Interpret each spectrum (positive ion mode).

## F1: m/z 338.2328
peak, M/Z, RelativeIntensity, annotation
1, 91.054, 8, C7H7+
2, 93.070, 93, C7H9+
3, 105.070, 9, C8H9+
4, 107.086, 12, C8H11+
5, 109.101, 7, C8H13+
6, 110.096, 12, C7H12N+
7, 125.096, 9, C8H13O+
8, 133.101, 90, C10H13+
9, 134.027, 6, 
10, 135.080, 10, C9H11O+
11, 150.128, 15, C10H16N+
12, 151.112, 72, C10H15O+
13, 153.091, 9, C9H13O2+
14, 168.138, 31, C10H18NO+
15, 170.118, 100, C9H16NO2+
16, 188.128, 16, C9H18NO3+
17, 243.138, 6, C16H19O2+ (loss of C3H13NO2)
18, 257.154, 12, C17H21O2+ (loss of C2H11NO2)
19, 275.165, 11, C17H23O3+ (loss of C2H9NO)
20, 285.149, 8, 
21, 303.160, 24, 
22, 321.170, 25, 
Call: Ion formula C19H32NO4+; adduct and structure open. Elutes at 7.8 min.

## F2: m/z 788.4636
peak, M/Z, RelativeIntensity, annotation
1, 87.044, 4, C4H7O2+
2, 89.060, 18, C4H9O2+
3, 99.044, 100, C5H7O2+
4, 99.081, 4, C6H11O+
5, 133.086, 14, C6H13O3+
6, 143.070, 5, C7H11O3+
Call: Ion C36H70NO17+, likely [M+NH4]+ of C36H66O17; structure open. Elutes at 8.6 min.

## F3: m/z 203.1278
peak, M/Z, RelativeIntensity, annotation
1, 83.086, 100, C6H11+
2, 93.070, 6, C7H9+
3, 95.086, 4, C7H11+
4, 111.080, 80, C7H11O+ (loss of C3H8O3)
5, 121.065, 5, C8H9O+ (loss of C2H10O3)
6, 125.096, 6, C8H13O+ (loss of C2H6O3)
7, 129.091, 7, C7H13O2+ (loss of C3H6O2)
8, 139.075, 45, C8H11O2+ (loss of C2H8O2)
9, 143.107, 16, C8H15O2+ (loss of C2H4O2)
10, 157.086, 42, C8H13O3+ (loss of C2H6O)
11, 171.102, 9, C9H15O3+ (loss of CH4O)
12, 189.112, 70, C9H17O4+ (loss of CH2)
Call: Ion C10H19O4+, likely [M+H]+ of C10H18O4; structure open. Elutes at 8.4 min.
Chance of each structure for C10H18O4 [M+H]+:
8-ethoxy-8-oxooctanoic acid, CCOC(=O)CCCCCCC(=O)O, p=0.18
Dimethyl suberate, COC(=O)CCCCCCC(=O)OC, p=0.13
Sebacic acid, O=C(O)CCCCCCCCC(=O)O, p=0.09
COC(=O)CCCCCCCC(=O)O, p=0.08
other, p=0.52

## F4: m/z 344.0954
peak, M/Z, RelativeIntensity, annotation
1, 95.049, 7, C6H7O+
2, 95.086, 4, C7H11+
3, 105.034, 100, C7H5O+
4, 107.086, 5, C8H11+
5, 109.101, 4, C8H13+
6, 121.065, 5, C8H9O+
7, 122.060, 4, C7H8NO+
8, 125.096, 4, C8H13O+
9, 143.107, 7, 
10, 148.076, 11, C9H10NO+
11, 150.068, 9, 
12, 151.021, 5, C8H7OS+
13, 176.053, 14, C10H10NS+
14, 182.094, 5, 
15, 192.066, 6, C10H10NO3+
16, 194.064, 16, C10H12NOS+
17, 205.032, 4, C11H9O2S+
18, 222.058, 9, C11H12NO2S+
19, 276.972, 4, 
20, 291.196, 8, 
21, 298.090, 5, C17H16NO2S+ (loss of CH2O2)
22, 309.206, 6, 
Call: Ion C18H18NO4S+, likely [M+H]+ of C18H17NO4S; structure open. Elutes at 7.9 min.
Chance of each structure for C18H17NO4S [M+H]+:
O=C(CSCC(NC(=O)c1ccccc1)C(=O)O)c1ccccc1 (in silico), p=0.21
other, p=0.79

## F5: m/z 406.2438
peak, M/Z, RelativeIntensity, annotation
1, 81.070, 23, C6H9+
2, 83.049, 20, C5H7O+
3, 83.086, 27, C6H11+
4, 93.070, 20, C7H9+
5, 95.086, 25, C7H11+
6, 101.060, 22, C5H9O2+
7, 102.091, 34, 
8, 109.101, 21, C8H13+
9, 111.044, 100, C6H7O2+
10, 115.076, 34, C6H11O2+
11, 119.086, 18, C9H11+
12, 128.088, 19, 
13, 129.055, 57, C6H9O3+
14, 135.081, 25, C9H11O+
15, 143.070, 64, C7H11O3+
16, 147.065, 21, C6H11O4+
17, 161.081, 63, C7H13O4+
18, 211.133, 24, C12H19O3+
19, 229.142, 24, 
20, 261.170, 21, C13H25O5+
21, 371.179, 21, 
22, 389.192, 22, 
Call: Ion formula C19H36NO8+; adduct and structure open. Elutes at 9.3 min.

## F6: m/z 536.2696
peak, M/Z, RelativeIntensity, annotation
1, 101.060, 8, C5H9O2+
2, 111.044, 19, C6H7O2+
3, 129.055, 9, C6H9O3+
4, 169.086, 7, C9H13O3+
5, 187.097, 100, C9H15O4+
6, 373.186, 21, C18H29O8+
7, 501.234, 5, C24H37O11+ (loss of H2O + NH3)
Call: Ion C24H42NO12+, likely [M+NH4]+ of C24H38O12; structure open. Likely class: Carboxylic acids and derivatives. Elutes at 8.3 min.

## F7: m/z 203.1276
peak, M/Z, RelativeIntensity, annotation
1, 79.054, 10, C6H7+
2, 81.070, 6, C6H9+
3, 83.086, 19, C6H11+
4, 93.070, 8, C7H9+
5, 97.101, 83, C7H13+
6, 107.086, 34, C8H11+ (loss of C2H8O4)
7, 125.096, 100, C8H13O+ (loss of C2H6O3)
8, 135.081, 22, C9H11O+ (loss of CH8O3)
9, 153.091, 15, C9H13O2+ (loss of CH6O2)
10, 157.122, 6, C9H17O2+ (loss of CH2O2)
11, 186.050, 5, 
12, 203.129, 27, C10H19O4+ (precursor)
Call: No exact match. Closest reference: Azelaic acid, O=C(O)CCCCCCCC(=O)O ([M+H]+ 189.1121), shifted by +14.0157 (+CH2). That gives C10H18O4 ([M+H]+). Suggests one more CH2 (methylated form or homolog). The link is tentative. Elutes at 7.2 min.

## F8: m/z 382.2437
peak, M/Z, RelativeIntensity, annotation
1, 77.024, 12, C2H5O3+
2, 91.039, 27, C3H7O3+
3, 103.039, 6, C4H7O3+
4, 131.070, 100, C6H11O3+
5, 145.086, 79, C7H13O3+
6, 283.169, 5, 
7, 301.143, 5, 
8, 301.180, 7, 
9, 319.154, 8, 
10, 319.191, 5, 
11, 329.138, 4, 
12, 329.175, 9, 
13, 347.148, 12, 
14, 347.186, 16, 
15, 350.233, 6, 
16, 365.158, 14, 
17, 365.196, 9, 
Call: Ion C17H36NO8+, likely [M+NH4]+ of C17H32O8; structure open. Elutes at 7.1 min.

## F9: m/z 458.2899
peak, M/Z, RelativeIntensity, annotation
1, 89.060, 29, 
2, 93.070, 16, C7H9+
3, 95.086, 33, C7H11+
4, 99.044, 16, C5H7O2+
5, 105.070, 14, C8H9+
6, 107.086, 18, C8H11+
7, 109.065, 16, C7H9O+
8, 119.086, 17, C9H11+
9, 133.086, 17, 
10, 133.101, 17, C10H13+
11, 145.101, 27, C11H13+
12, 157.101, 24, C12H13+
13, 159.117, 17, C12H15+
14, 161.096, 21, C11H13O+
15, 173.096, 18, C12H13O+
16, 251.144, 19, C18H19O+
17, 269.155, 27, C18H21O2+
18, 297.149, 28, C19H21O3+
19, 315.159, 24, C19H23O4+
20, 333.170, 17, C19H25O5+
21, 405.193, 15, 
22, 458.290, 100, C27H40NO5+ (precursor)
Call: Ion formula C27H40NO5+; adduct and structure open. Elutes at 7.1 min.

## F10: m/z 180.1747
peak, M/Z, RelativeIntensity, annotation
1, 79.055, 5, C6H7+
2, 81.070, 8, C6H9+ (loss of C6H13N)
3, 83.086, 3, C6H11+ (loss of C6H11N)
4, 84.081, 3, C5H10N+ (loss of C7H12)
5, 93.070, 6, C7H9+ (loss of C5H13N)
6, 95.086, 7, C7H11+ (loss of C5H11N)
7, 96.081, 5, C6H10N+ (loss of C6H12)
8, 97.101, 3, C7H13+ (loss of C5H9N)
9, 98.097, 2, C6H12N+ (loss of C6H10)
10, 107.086, 7, C8H11+ (loss of C4H11N)
11, 109.101, 2, C8H13+ (loss of C4H9N)
12, 110.096, 4, C7H12N+ (loss of C5H10)
13, 120.081, 8, 
14, 120.089, 4, 
15, 121.101, 8, C9H13+ (loss of C3H9N)
16, 124.076, 2, 
17, 124.112, 3, C8H14N+ (loss of C4H8)
18, 134.105, 3, 
19, 135.117, 3, C10H15+ (loss of C2H7N)
20, 138.128, 3, C9H16N+ (loss of C3H6)
21, 163.148, 6, C12H19+ (loss of NH3)
22, 180.175, 100, C12H22N+ (precursor)
Call: Ion formula C12H22N+; adduct and structure open. Possibly formed in the source. Elutes at 7.5 min.

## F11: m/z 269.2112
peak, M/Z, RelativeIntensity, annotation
1, 83.086, 100, C6H11+
2, 91.054, 4, C7H7+
3, 93.070, 19, C7H9+
4, 107.086, 10, C8H11+
5, 109.101, 16, C8H13+
6, 123.117, 6, C9H15+
7, 133.101, 50, C10H13+
8, 151.112, 63, C10H15O+
9, 169.122, 32, C10H17O2+
10, 187.133, 24, C10H19O3+ (loss of C6H10)
11, 269.211, 20, C16H29O3+ (precursor)
Call: Ion formula C16H29O3+; adduct and structure open. Elutes at 9.3 min.

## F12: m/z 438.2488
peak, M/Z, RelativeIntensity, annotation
1, 95.086, 12, C7H11+
2, 97.065, 12, C6H9O+
3, 107.086, 13, C8H11+
4, 114.055, 24, 
5, 115.076, 18, C6H11O2+
6, 119.086, 12, C9H11+
7, 121.102, 12, C9H13+
8, 133.101, 15, C10H13+
9, 135.081, 13, C9H11O+
10, 206.118, 19, C12H16NO2+
11, 339.196, 13, C22H27O3+ (loss of CH9NO4)
12, 343.155, 12, C20H23O5+ (loss of C3H13NO2)
13, 357.170, 17, C21H25O5+ (loss of C2H11NO2)
14, 357.208, 16, 
15, 375.179, 18, 
16, 385.164, 13, 
17, 385.202, 21, C23H29O5+ (loss of 2 H2O + NH3)
18, 403.175, 27, 
19, 403.214, 25, 
20, 420.239, 100, C23H34NO6+ (loss of H2O)
21, 421.180, 17, 
22, 438.250, 74, C23H36NO7+ (precursor)
Call: Ion formula C23H36NO7+; adduct and structure open. Elutes at 7.7 min.

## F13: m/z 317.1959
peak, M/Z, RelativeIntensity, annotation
1, 79.054, 4, C6H7+
2, 81.070, 9, C6H9+
3, 83.049, 20, C5H7O+
4, 83.086, 4, C6H11+
5, 93.070, 11, C7H9+
6, 95.086, 11, C7H11+
7, 97.065, 12, C6H9O+
8, 101.060, 78, C5H9O2+
9, 107.086, 13, C8H11+
10, 109.101, 7, C8H13+
11, 111.044, 100, C6H7O2+
12, 111.080, 5, C7H11O+
13, 119.086, 5, C9H11+
14, 129.055, 75, C6H9O3+
15, 135.117, 45, C10H15+
16, 147.065, 43, C6H11O4+
17, 153.127, 67, C10H17O+
18, 171.138, 37, C10H19O2+
19, 281.175, 17, C16H25O4+ (loss of 2 H2O)
20, 299.190, 5, 
Call: Ion C16H29O6+, likely [M+H]+ of C16H28O6; structure open. Elutes at 8.6 min.

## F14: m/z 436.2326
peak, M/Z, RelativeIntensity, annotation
1, 81.070, 8, C6H9+
2, 89.060, 16, C4H9O2+
3, 99.044, 43, C5H7O2+
4, 99.080, 6, C6H11O+
5, 107.049, 5, C7H7O+
6, 117.055, 100, C5H9O3+
7, 133.086, 5, C6H13O3+
8, 135.081, 70, C9H11O+
9, 171.102, 5, C9H15O3+
10, 173.096, 22, C12H13O+
11, 191.107, 6, C12H15O2+
12, 209.117, 93, C12H17O3+
13, 225.111, 7, C12H17O4+
14, 251.128, 23, C14H19O4+
15, 347.206, 9, C17H31O7+ (loss of C6H3N)
16, 355.191, 5, C22H27O4+ (loss of CH7NO3)
17, 401.192, 10, 
18, 419.209, 4, 
Call: Ion C23H34NO7+, likely [M+NH4]+ of C23H30O7; structure open. Likely class: Benzene and substituted derivatives. Elutes at 8.0 min.
Chance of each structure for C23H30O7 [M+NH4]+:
CC(=O)OCC(O)COc1ccc(C(C)(C)c2ccc(OCC(O)CO)cc2)cc1 (in silico), p=0.20
CC(=O)OC(CO)COc1ccc(C(C)(C)c2ccc(OCC(O)CO)cc2)cc1 (in silico), p=0.04
other, p=0.76

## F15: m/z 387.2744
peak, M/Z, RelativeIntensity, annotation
1, 81.070, 50, C6H9+
2, 85.101, 36, C6H13+
3, 93.070, 47, C7H9+
4, 95.086, 54, C7H11+
5, 97.065, 26, C6H9O+
6, 105.070, 30, C8H9+
7, 107.086, 50, C8H11+
8, 109.101, 34, C8H13+
9, 113.096, 41, C7H13O+
10, 119.086, 25, C9H11+
11, 121.101, 59, C9H13+
12, 131.085, 26, C10H11+
13, 133.101, 31, C10H13+
14, 135.080, 26, C9H11O+
15, 139.112, 35, C9H15O+
16, 147.117, 28, C11H15+
17, 149.096, 31, C10H13O+
18, 165.127, 32, C11H17O+
19, 266.248, 48, 
20, 277.217, 100, C18H29O2+
21, 284.259, 100, 
22, 295.227, 46, C18H31O3+ (loss of C3H8O3)
Call: Ion formula C21H39O6+; adduct and structure open. Elutes at 7.7 min.

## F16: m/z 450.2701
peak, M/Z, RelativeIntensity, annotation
1, 83.086, 6, C6H11+
2, 97.101, 29, C7H13+
3, 107.086, 9, C8H11+
4, 125.096, 42, C8H13O+
5, 135.081, 5, C9H11O+
6, 153.091, 5, C9H13O2+
7, 171.102, 17, C9H15O3+
8, 189.112, 40, C9H17O4+
9, 227.128, 100, C12H19O4+
10, 245.138, 42, C12H21O5+
11, 397.223, 20, C21H33O7+ (loss of 2 H2O + NH3)
12, 415.233, 60, C21H35O8+ (loss of H2O + NH3)
Call: Ion formula probably C21H40NO9+. Elutes at 8.1 min.

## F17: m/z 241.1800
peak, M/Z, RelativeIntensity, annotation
1, 153.091, 10, C9H13O2+ (loss of C5H12O)
2, 209.154, 100, C13H21O2+ (loss of CH4O)
Call: Ion formula C14H25O3+; adduct and structure open. Elutes at 8.8 min.

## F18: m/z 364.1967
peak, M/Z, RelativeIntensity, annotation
1, 83.049, 5, C5H7O+
2, 101.060, 9, C5H9O2+
3, 111.044, 29, C6H7O2+
4, 115.075, 4, C6H11O2+
5, 129.055, 12, C6H9O3+
6, 143.070, 8, C7H11O3+
7, 161.081, 4, C7H13O4+
8, 187.097, 100, C9H15O4+
9, 201.112, 57, C10H17O4+
10, 329.175, 6, 
11, 347.186, 8, 
Call: Ion C16H30NO8+, likely [M+NH4]+ of C16H26O8; structure open. Likely class: Carboxylic acids and derivatives. Elutes at 7.7 min.

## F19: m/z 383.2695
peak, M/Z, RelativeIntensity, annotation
1, 119.049, 26, C8H7O+
2, 192.138, 100, C12H18NO+
Call: Ion formula C24H35N2O2+; adduct and structure open. Elutes at 8.0 min.

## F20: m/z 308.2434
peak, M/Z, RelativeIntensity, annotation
1, 81.070, 19, C6H9+
2, 97.065, 11, C6H9O+
3, 99.081, 37, C6H11O+
4, 101.060, 5, C5H9O2+
5, 101.096, 11, C6H13O+
6, 107.086, 4, C8H11+
7, 115.076, 45, C6H11O2+
8, 117.091, 18, C6H13O2+
9, 157.123, 100, C9H17O2+
10, 175.133, 5, C9H19O3+
11, 245.154, 6, 
12, 273.149, 8, 
13, 290.184, 5, 
14, 291.161, 14, 
15, 291.217, 45, C15H31O5+ (loss of NH3)
Call: Ion C15H34NO5+, likely [M+NH4]+ of C15H30O5; structure open. Elutes at 7.6 min.

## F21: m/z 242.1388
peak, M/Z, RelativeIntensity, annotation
1, 105.034, 19, C7H5O+
2, 149.060, 100, C9H9O2+ (loss of C3H11NO2)
Call: Ion formula C12H20NO4+; adduct and structure open. Elutes at 7.7 min.

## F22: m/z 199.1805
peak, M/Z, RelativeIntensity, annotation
1, 83.086, 10, C6H11+
2, 100.076, 81, C5H10NO+ (loss of C6H13N)
3, 117.102, 6, C5H13N2O+ (loss of C6H10)
4, 199.181, 100, C11H23N2O+ (precursor)
Call: Ion C11H23N2O+, likely [M+H]+ of C11H22N2O; structure open. Elutes at 7.6 min.
Chance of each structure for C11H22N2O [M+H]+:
O=CNCCCCNC1CCCCC1 (in silico), p=0.07
N-[3-(cyclohexylamino)propyl]acetamide, CC(=O)NCCCNC1CCCCC1 (in silico), p=0.03
other, p=0.90

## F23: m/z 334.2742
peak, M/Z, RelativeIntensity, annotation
1, 81.070, 2, C6H9+
2, 83.049, 5, C5H7O+
3, 88.076, 3, C4H10NO+
4, 93.070, 3, C7H9+
5, 95.086, 3, C7H11+
6, 97.065, 3, C6H9O+
7, 100.076, 2, C5H10NO+
8, 101.060, 23, C5H9O2+
9, 107.086, 4, C8H11+
10, 111.044, 36, C6H7O2+
11, 129.055, 25, 
12, 135.081, 6, C9H11O+
13, 135.117, 16, C10H15+
14, 147.065, 17, 
15, 153.127, 26, C10H17O+
16, 171.138, 23, C10H19O2+
17, 222.149, 10, C13H20NO2+
18, 247.206, 3, C17H27O+ (loss of C4H9NO)
19, 281.175, 11, 
20, 299.186, 9, 
21, 317.202, 3, 
22, 334.274, 100, C21H36NO2+ (precursor)
Call: Ion C21H36NO2+, likely [M+H]+ of C21H35NO2; structure open. Likely class: Benzene and substituted derivatives. Elutes at 8.6 min.

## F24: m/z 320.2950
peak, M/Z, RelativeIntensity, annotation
1, 81.070, 1, C6H9+
2, 85.101, 16, C6H13+
3, 95.086, 1, C7H11+
4, 109.101, 1, C8H13+
5, 113.060, 3, 
6, 114.063, 1, 
7, 127.148, 1, C9H19+
8, 135.081, 3, C9H11O+
9, 163.112, 2, C11H15O+
10, 177.128, 3, C12H17O+
11, 189.091, 1, 
12, 191.143, 1, C13H19O+
13, 194.154, 7, C12H20NO+
14, 242.211, 1, 
15, 243.215, 5, 
16, 247.206, 4, C17H27O+ (loss of C4H11N)
17, 261.222, 3, C18H29O+ (loss of C3H9N)
18, 285.149, 1, 
19, 285.186, 1, 
20, 302.284, 1, C21H36N+ (loss of H2O)
21, 303.160, 1, 
22, 320.295, 100, C21H38NO+ (precursor)
Call: Ion formula C21H38NO+; adduct and structure open. Elutes at 9.4 min.

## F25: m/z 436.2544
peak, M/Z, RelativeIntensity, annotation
1, 83.049, 16, C5H7O+
2, 97.065, 7, C6H9O+
3, 99.044, 18, C5H7O2+
4, 101.060, 14, C5H9O2+
5, 111.044, 100, C6H7O2+
6, 115.075, 22, C6H11O2+
7, 129.055, 47, C6H9O3+
8, 143.070, 55, C7H11O3+
9, 147.065, 8, C6H11O4+
10, 161.081, 51, C7H13O4+
11, 169.086, 14, C9H13O3+
12, 183.102, 16, C10H15O3+
13, 187.097, 36, C9H15O4+
14, 201.112, 33, C10H17O4+
15, 215.128, 79, C11H19O4+
16, 241.143, 5, C13H21O4+
17, 259.154, 11, C13H23O5+
18, 387.202, 10, C19H31O8+ (loss of CH7NO)
19, 401.218, 89, C20H33O8+ (loss of H2O + NH3)
Call: Ion C20H38NO9+, likely [M+NH4]+ of C20H34O9; structure open. Elutes at 8.6 min.

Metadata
Source given for the study: environmental samples
Acquired on: Q Exactive
Preparation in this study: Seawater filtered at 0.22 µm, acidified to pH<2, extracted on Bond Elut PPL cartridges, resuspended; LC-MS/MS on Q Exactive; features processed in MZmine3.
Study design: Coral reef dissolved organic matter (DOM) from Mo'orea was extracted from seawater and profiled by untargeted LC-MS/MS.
Material: seawater DOM (PPL extract)
Setting: coral reef, Mo'orea
Method: Q Exactive LC-MS/MS, PPL extract
Title: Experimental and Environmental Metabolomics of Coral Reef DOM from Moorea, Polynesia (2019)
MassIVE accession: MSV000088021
